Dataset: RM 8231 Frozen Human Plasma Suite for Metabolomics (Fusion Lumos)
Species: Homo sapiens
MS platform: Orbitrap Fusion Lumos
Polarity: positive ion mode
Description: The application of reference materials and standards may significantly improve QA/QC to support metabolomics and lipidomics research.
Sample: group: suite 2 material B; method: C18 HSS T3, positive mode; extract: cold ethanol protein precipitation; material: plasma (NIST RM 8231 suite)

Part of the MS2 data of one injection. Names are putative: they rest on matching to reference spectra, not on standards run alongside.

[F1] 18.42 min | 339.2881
strong (>30%): 55.054 [C4H7+] 57.033 [C3H5O+] 57.069 [C4H9+] 67.054 [C5H7+] 69.069 [C5H9+] 81.069 [C6H9+] 83.085 [C6H11+] 95.085 [C7H11+] 97.100 [C7H13+] 321.209 339.288 [C21H39O3+ precursor]
medium (5-30%): 71.085 [C5H11+] 109.100 [C8H13+] 121.100 [C9H13+]
Result: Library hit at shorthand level: MG 18:1 | C21H40O4 | [M+H-H2O]+. The chain is known only by its carbons and double bonds. Class: monoacylglycerol.

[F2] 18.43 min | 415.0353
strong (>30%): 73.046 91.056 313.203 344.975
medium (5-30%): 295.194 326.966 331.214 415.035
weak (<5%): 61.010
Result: No confident match or formula.

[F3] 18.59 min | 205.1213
strong (>30%): 55.054 [C4H7+] 79.053 [C6H7+] 84.959 91.053 [C7H7+] 93.069 [C7H9+] 107.048 [C7H7O+ loss of C6H10O] 117.069 [C9H9+ loss of C4H8O2] 119.085 [C9H11+ loss of C4H6O2] 121.100 [C9H13+ loss of C4H4O2] 159.116 [C12H15+ loss of CH2O2] 163.074 [C10H11O2+ loss of C3H6] 192.963
medium (5-30%): 56.964 67.054 [C5H7+]
Result: Composition C13H17O2+; not identified further.

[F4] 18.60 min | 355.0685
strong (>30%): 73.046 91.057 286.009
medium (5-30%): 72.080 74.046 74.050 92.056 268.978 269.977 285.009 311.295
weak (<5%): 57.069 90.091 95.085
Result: No confident match or formula.

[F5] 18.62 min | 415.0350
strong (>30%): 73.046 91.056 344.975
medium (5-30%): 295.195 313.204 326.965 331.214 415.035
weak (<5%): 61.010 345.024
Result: Unassigned.

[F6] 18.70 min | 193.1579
strong (>30%): 55.054 [C4H7+] 56.964 67.054 [C5H7+] 79.054 [C6H7+] 81.069 [C6H9+] 84.959 91.054 [C7H7+] 93.069 [C7H9+] 95.085 [C7H11+ loss of C6H10O] 105.069 [C8H9+ loss of C5H12O] 109.064 [C7H9O+ loss of C6H12] 119.085 [C9H11+ loss of C4H10O]
medium (5-30%): 133.100 [C10H13+ loss of C3H8O] 165.006
Result: Composition C13H21O+; not identified further.

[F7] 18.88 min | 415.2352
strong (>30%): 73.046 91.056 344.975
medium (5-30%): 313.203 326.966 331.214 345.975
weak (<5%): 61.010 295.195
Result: No annotation.

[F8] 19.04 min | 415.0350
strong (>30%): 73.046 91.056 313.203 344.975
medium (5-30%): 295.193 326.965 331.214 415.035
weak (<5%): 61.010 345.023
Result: Not annotated.

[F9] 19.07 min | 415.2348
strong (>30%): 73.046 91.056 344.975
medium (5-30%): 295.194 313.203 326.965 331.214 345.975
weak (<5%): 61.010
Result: No confident match or formula.

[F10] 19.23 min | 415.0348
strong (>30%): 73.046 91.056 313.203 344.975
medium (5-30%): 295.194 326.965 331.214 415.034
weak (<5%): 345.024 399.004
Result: No confident match or formula.

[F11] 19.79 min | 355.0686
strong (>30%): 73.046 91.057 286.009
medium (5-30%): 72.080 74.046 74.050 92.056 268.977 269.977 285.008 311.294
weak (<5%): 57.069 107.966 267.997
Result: No confident match or formula.

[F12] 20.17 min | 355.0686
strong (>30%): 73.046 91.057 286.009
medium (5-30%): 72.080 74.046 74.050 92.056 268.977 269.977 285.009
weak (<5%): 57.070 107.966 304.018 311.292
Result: No annotation.

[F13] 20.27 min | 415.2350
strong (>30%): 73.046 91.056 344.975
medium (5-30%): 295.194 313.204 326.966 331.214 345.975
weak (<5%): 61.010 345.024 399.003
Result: No annotation.

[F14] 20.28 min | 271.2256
strong (>30%): 55.054 [C4H7+] 57.069 [C4H9+] 69.069 [C5H9+] 71.085 [C5H11+] 103.074 [C5H11O2+]
medium (5-30%): 67.054 [C5H7+] 81.069 [C6H9+] 83.085 [C6H11+] 84.959 85.100 [C6H13+] 93.069 [C7H9+] 95.085 [C7H11+] 97.100 [C7H13+] 109.100 [C8H13+]
Result: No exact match. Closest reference: MG 12:0 ([M+H-H2O]+ 257.2111), shifted by +14.0157 (+CH2). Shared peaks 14, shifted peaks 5. Ion formula C16H31O3+. The link is tentative.
